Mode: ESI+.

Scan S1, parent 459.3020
strong (>30%): 291.1146 [C16H20O3P+] 347.1767 [C20H28O3P+] 235.0519
medium (5-30%): 348.1790 292.1150 403.2392 [C24H36O3P+ (loss of C4H8)] 236.0547 184.8915 147.1152 [C11H15+]
weak (<5%): 349.1741 159.0151
Interpretation: Ion C28H44O3P+, likely [M+H]+ of C28H43O3P; structure open. Retention 548 s.
Chance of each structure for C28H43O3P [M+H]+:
- bis(2,4-ditert-butylphenyl) hydrogen phosphite, CC(C)(C)c1ccc(OP(O)Oc2ccc(C(C)(C)C)cc2C(C)(C)C)c(C(C)(C)C)c1 0.49
- bis(3,5-ditert-butylphenyl) hydrogen phosphite, CC(C)(C)c1cc(OP(O)Oc2cc(C(C)(C)C)cc(C(C)(C)C)c2)cc(C(C)(C)C)c1 0.03
- bis(3,4-ditert-butylphenyl) hydrogen phosphite, CC(C)(C)c1ccc(OP(O)Oc2ccc(C(C)(C)C)c(C(C)(C)C)c2)cc1C(C)(C)C 0.03
- something else 0.45

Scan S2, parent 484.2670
strong (>30%): 299.2567 [C18H35O3+]
medium (5-30%): 155.0095 [C3H8O5P+] 173.0204 [C3H10O6P+] 88.0389 [C3H6NO2+] 300.2608 313.2556 98.9821 301.2673 379.2213 [C18H36O6P+] 211.0621 89.0440
Interpretation: Composition C21H43NO9P+; not identified further. Retention 356 s.

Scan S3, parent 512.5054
strong (>30%): 256.2632 [C16H34NO+] 283.2630 [C18H35O2+] 512.5037 [C32H66NO3+ (precursor)]
medium (5-30%): 257.2661 284.2649 274.2754 184.8882 311.2936 [C20H39O2+]
weak (<5%): 88.0753 [C4H10NO+] 242.8463 258.2724 128.9535 102.0913 244.8571 275.2750
Interpretation: Composition C32H66NO3+; not identified further. Retention 533 s.

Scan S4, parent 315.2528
strong (>30%): 95.0844 [C7H11+] 81.0693 [C6H9+] 109.1003 [C8H13+] 121.1006 [C9H13+] 135.1160 [C10H15+] 107.0847 [C8H11+] 279.2332
medium (5-30%): 79.0546 [C6H7+] 93.0686 [C7H9+] 261.2215 [C18H29O+ (loss of 3 H2O)] 149.1316 [C11H17+] 161.1323 [C12H17+] 123.1158 [C9H15+] 105.0688 [C8H9+] 133.1010 [C10H13+] 147.1170 [C11H15+] 119.0847 [C9H11+] 131.0840 [C10H11+]
Interpretation: Ion C18H35O4+, likely [M+H]+ of C18H34O4; structure open. Retention 332 s.
Chance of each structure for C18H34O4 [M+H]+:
- 18-hydroxy-(9,10)-epoxy-octadecanoate, O=C(O)CCCCCCCC1OC1CCCCCCCCO 0.11
- something else 0.89

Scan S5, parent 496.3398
strong (>30%): 184.0723 [C5H15NO4P+]
medium (5-30%): 104.1058 [C5H14NO+] 496.3380 [C24H51NO7P+ (precursor)] 124.9997 [C2H6O4P+] 185.0743
weak (<5%): 86.0956 [C5H12N+] 313.2705 [C19H37O3+] 478.3241 [C24H49NO6P+ (loss of H2O)] 166.0608 258.1097 479.3295
Interpretation: lysophosphatidylcholine; LPC 16:0; C24H50NO7P; [M+H]+. Branching and the place of the chain on the backbone are not determined. Retention 392 s.

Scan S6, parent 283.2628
strong (>30%): 135.1159 [C10H15+] 93.0693 [C7H9+] 107.0846 [C8H11+] 121.1003 [C9H13+] 95.0845 [C7H11+] 97.1001 [C7H13+] 69.0693 [C5H9+] 149.1317 [C11H17+] 83.0850 [C6H11+] 81.0696 [C6H9+] 97.0646 [C6H9O+] 139.1113 [C9H15O+] 109.0994 [C8H13+] 163.1467 79.0538 [C6H7+]
medium (5-30%): 111.0792 [C7H11O+] 125.0956 [C8H13O+] 177.1633
Interpretation: Composition C18H35O2+; not identified further. Retention 422 s.

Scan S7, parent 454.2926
strong (>30%): 313.2727 [C19H37O3+]
medium (5-30%): 314.2751 282.2798 155.0111 109.0983
weak (<5%): 85.1005 [C6H13+] 98.9831 [H4O4P+] 315.2831 239.2356 [C16H31O+] 283.2798 213.1618 95.0849
Interpretation: Lipid: LPE 16:0 (C21H44NO7P, [M+H]+). Retention 384 s.

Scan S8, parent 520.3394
strong (>30%): 184.0724 [C5H15NO4P+]
medium (5-30%): 104.1055 [C5H14NO+] 520.3361 [C26H51NO7P+ (precursor)] 124.9981 [C2H6O4P+] 86.0960 [C5H12N+] 502.3306
weak (<5%): 185.0766 337.2760 503.3352 423.3252 433.2326
Interpretation: Lipid: LPC 18:2 (C26H50NO7P, [M+H]+). Retention 379 s.

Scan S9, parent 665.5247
strong (>30%): 524.5037 [C33H66NO3+] 525.5080
medium (5-30%): 311.2971 597.4151 312.2884 [C19H38NO2+] 526.5085 524.4479 294.2834 619.3920
weak (<5%): 598.4255 507.4973 663.4607 193.0795 123.0430 298.2681 663.4102
Interpretation: Ion C35H74N2O7P+, likely [M+H]+ of C35H73N2O7P; structure open. Class: Organic phosphoric acids and derivatives. Retention 529 s.

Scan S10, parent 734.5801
strong (>30%): 554.5140 [C34H68NO4+] 282.2794 [C18H36NO+] 572.5245 [C34H70NO5+] 555.5188
medium (5-30%): 300.2902 264.2672 [C18H34N+] 536.5032 [C34H66NO3+] 573.5291 283.2818 556.5204 537.5069 272.2610 318.2990 [C18H40NO3+] 265.2474 574.5320
weak (<5%): 518.4938 164.9192 252.2685
Interpretation: Ion C40H80NO10+, likely [M+H]+ of C40H79NO10; structure open. Retention 550 s.

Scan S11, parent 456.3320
strong (>30%): 456.3315 [C25H46NO6+ (precursor)] 85.0280 [C4H5O2+] 277.2162 [C18H29O2+]
medium (5-30%): 135.1163 [C10H15+] 121.1002 [C9H13+] 144.1007 [C7H14NO2+] 361.2338 [C22H33O4+ (loss of C3H13NO2)] 379.2454 [C22H35O5+ (loss of C3H11NO)] 149.1317 [C11H17+] 133.1003 [C10H13+] 107.0838 [C8H11+] 109.0997 [C8H13+]
weak (<5%): 241.1919 95.0846 [C7H11+] 278.2198 145.1014 93.0694 [C7H9+] 147.1143
Interpretation: acylcarnitine; CAR 18:2;O2; C25H45NO6; [M+H]+. Retention 321 s.

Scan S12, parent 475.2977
strong (>30%): 251.0463 363.1728 307.1080 [C16H20O4P+]
medium (5-30%): 364.1767 308.1140 252.0504 419.2379
Interpretation: Ion C28H44O4P+, likely [M+H]+ of C28H43O4P; structure open. Class: Organic phosphoric acids and derivatives. Retention 465 s.
Chance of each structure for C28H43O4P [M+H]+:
- bis(2,4-ditert-butylphenyl) hydrogen phosphate, CC(C)(C)c1ccc(OP(=O)(O)Oc2ccc(C(C)(C)C)cc2C(C)(C)C)c(C(C)(C)C)c1 0.30
- bis(2,6-ditert-butylphenyl) hydrogen phosphate, CC(C)(C)c1cccc(C(C)(C)C)c1OP(=O)(O)Oc1c(C(C)(C)C)cccc1C(C)(C)C 0.07
- CC(C)(C)CC(C)(C)c1ccc(OP(=O)(O)Oc2ccc(C(C)(C)CC(C)(C)C)cc2)cc1 0.04
- bis(3,5-ditert-butylphenyl) hydrogen phosphate, CC(C)(C)c1cc(OP(=O)(O)Oc2cc(C(C)(C)C)cc(C(C)(C)C)c2)cc(C(C)(C)C)c1 0.03
- something else 0.56

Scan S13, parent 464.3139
strong (>30%): 292.3000 [C20H38N+] 293.3030
medium (5-30%): 310.3094 [C20H40NO+] 464.3099 [C23H47NO6P+ (precursor)] 155.0095 [C3H8O5P+] 446.3007 [C23H45NO5P+ (loss of H2O)] 447.3198 462.3264 311.3108
Interpretation: Ion C23H47NO6P+, likely [M+H]+ of C23H46NO6P; structure open. Retention 403 s.
Chance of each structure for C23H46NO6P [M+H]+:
- CCCCCC=CCC=CCCCCCCCCNCCOP(=O)(O)OCC(O)CO (in silico) 0.14
- something else 0.86

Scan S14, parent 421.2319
strong (>30%): 421.2317 [C18H39NaO7P+ (precursor)] 321.1421 [C12H27NaO6P+] 146.9811 [C2H5NaO4P+]
medium (5-30%): 221.0538 [C6H15NaO5P+] 337.2053 322.1446 319.1966 419.1796 355.2158 203.0430 [C6H13NaO4P+]
weak (<5%): 141.0889 [C6H14NaO2+] 338.2118 120.9632
Interpretation: Ion C18H39NaO7P+, likely [M+Na]+ of C18H39O7P; structure open. Retention 400 s.
Chance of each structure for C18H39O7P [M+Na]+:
- Tri(butoxyethyl)phosphate, CCCCOCCOP(=O)(OCCOCCCC)OCCOCCCC 0.17
- something else 0.83

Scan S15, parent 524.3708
strong (>30%): 184.0725 [C5H15NO4P+]
medium (5-30%): 524.3700 [C26H55NO7P+ (precursor)] 104.1057 [C5H14NO+] 355.2140 343.2250 341.3002 124.9983 [C2H6O4P+] 185.0762
weak (<5%): 258.1094 123.0392 353.3069
Interpretation: [M+H]+ of LPC 18:0, C26H54NO7P (rule-based lipid annotation). Retention 433 s.

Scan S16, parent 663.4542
strong (>30%): 495.2669 551.3291 [C34H48O4P+] 496.2710 439.2036 [C26H32O4P+] 607.3926
medium (5-30%): 552.3333 608.3985 [C38H57O4P+•] 663.4573 [C42H64O4P+ (precursor)] 311.2932 440.2080 383.1429 226.9512
weak (<5%): 553.3320 497.2766 158.9623 609.3913 384.1444 90.9760
Interpretation: [M+H]+, C42H63O4P, CC(C)(C)c1ccc(OP(=O)(Oc2ccc(C(C)(C)C)cc2C(C)(C)C)Oc2ccc(C(C)(C)C)cc2C(C)(C)C)c(C(C)(C)C)c1, Tris(2,4-di-tert-butylphenyl)phosphate [level 2]. Retention 654 s.

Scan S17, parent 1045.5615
strong (>30%): 423.3615 [C30H47O+]
medium (5-30%): 424.3654 405.3494 [C30H45+] 599.3972 [C29H59O12+] 147.0634 [C6H11O4+] 689.3353 [C33H53O15+] 406.3536 365.3194 [C27H41+] 581.3785 [C36H53O6+] 159.0283 [C6H7O5+] 217.1979 441.3714 [C30H49O2+] 600.3934 999.4808 601.4001
weak (<5%): 203.1791 [C15H23+] 141.0168 [C6H5O4+] 189.1628 [C14H21+]
Interpretation: Ion C52H85O21+, likely [M+H]+ of C52H84O21; structure open. Retention 316 s.
Chance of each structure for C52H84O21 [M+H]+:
- CC1OC(OC2C(OC3C(OC4CCC5(C)C(CCC6(C)C5CC=C5C7CC(C)(C)CC(OC8OCC(O)C(O)C8O)C7(C)CCC56C)C4(C)CO)OC(C(=O)O)C(O)C3O)OCC(O)C2O)C(O)C(O)C1O 0.18
- something else 0.82

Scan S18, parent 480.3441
strong (>30%): 184.0726 [C5H15NO4P+] 480.3439 [C24H51NO6P+ (precursor)] 104.1055 [C5H14NO+] 124.9989 [C2H6O4P+] 181.0256 [C5H10O5P+]
medium (5-30%): 240.0976 [C8H19NO5P+] 166.0622 [C5H13NO3P+] 86.0961 [C5H12N+]
weak (<5%): 241.1034 105.1122 185.0768 317.2499 87.1005
Interpretation: Ion C24H51NO6P+, likely [M+H]+ of C24H50NO6P; structure open. Retention 404 s.

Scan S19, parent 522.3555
strong (>30%): 184.0721 [C5H15NO4P+]
medium (5-30%): 104.1055 [C5H14NO+] 522.3574 [C26H53NO7P+ (precursor)] 124.9995 [C2H6O4P+] 86.0952 [C5H12N+] 504.3427 [C26H51NO6P+ (loss of H2O)] 185.0760
weak (<5%): 339.2907 258.1073 340.2938 167.0667 109.1037 166.0582
Interpretation: lysophosphatidylcholine; LPC 18:1; C26H52NO7P; [M+H]+. Retention 401 s.

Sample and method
Species: Mus musculus
Mass spectrometer: maXis
Study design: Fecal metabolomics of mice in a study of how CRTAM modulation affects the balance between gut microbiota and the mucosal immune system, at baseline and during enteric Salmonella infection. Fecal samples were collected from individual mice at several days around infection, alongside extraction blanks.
Material: feces
Sex: male
Treatment: Salmonella infection
Method: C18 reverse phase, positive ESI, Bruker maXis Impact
Time: day 15
Health: healthy
Extract: 50% methanol
Title: SEED - Mouse Fecal Samples
Tags: mouse, fecal, CMI, SEED
